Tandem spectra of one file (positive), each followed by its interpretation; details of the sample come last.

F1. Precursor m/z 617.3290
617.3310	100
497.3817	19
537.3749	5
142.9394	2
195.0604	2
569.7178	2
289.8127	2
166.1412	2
Not annotated. RT = 7.5 min

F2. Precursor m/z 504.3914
313.2742	100	C19H37O3+
213.1118	57	C11H17O4+
469.3532	55	C27H49O6+
175.0965	42	C8H15O4+
231.1233	41	C11H19O5+
83.0857	38	C6H11+
111.0806	29	C7H11O+
157.0859	24	C8H13O3+
95.0855	16	C7H11+
375.1719	11
97.1011	8	C7H13+
81.0702	7	C6H9+
504.3849	7	C27H54NO7+ (precursor)
433.4274	7
109.1008	7	C8H13+
388.9091	7
89.9866	6
84.1002	6
123.0799	6	C8H11O+
86.9796	6
C27H54NO7+; most likely C27H50O7 as [M+NH4]+. No structure assigned. Likely class: Glycerolipids. (p = 0.99). RT = 7.5 min

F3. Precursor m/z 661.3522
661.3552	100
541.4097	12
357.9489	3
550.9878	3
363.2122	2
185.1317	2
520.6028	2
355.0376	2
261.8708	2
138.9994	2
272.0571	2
No confident match or formula. RT = 7.6 min

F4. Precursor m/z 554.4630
89.0598	100
133.0859	49
537.4360	20	C29H61O8+
85.1013	17	C6H13+
177.1120	17
327.2012	13	C14H31O8+
97.1012	5	C7H13+
299.2942	4
87.0443	4	C4H7O2+
117.0913	4	C6H13O2+
83.0857	4	C6H11+
343.3205	3
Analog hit: Polidocanol | CCCCCCCCCCCCOCCOCCOCCOCCOCCOCCOCCOCCOCCO | [M+NH4]+ | delta -46.0055 | -CH2O2. (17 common, 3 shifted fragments) So [M+NH4]+ of C29H60O8. The formula is firmer than the structure. RT = 7.6 min

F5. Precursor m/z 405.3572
89.0597	100
133.0859	26
85.1013	20	C6H13+
195.1226	15	C8H19O5+
405.3564	6	C23H49O5+ (precursor)
107.0703	5	C4H11O3+
151.0966	5	C6H15O4+
177.1119	4
97.1010	4
Composition C23H49O5+; not identified further. Likely class: Organooxygen compounds. (p = 1.00). RT = 7.7 min

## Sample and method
Species named by the depositors: Homo sapiens
Acquired on: Q Exactive
Material: surface swab
Setting: house
Extract: ethanol
Title: Homechem LCMS data
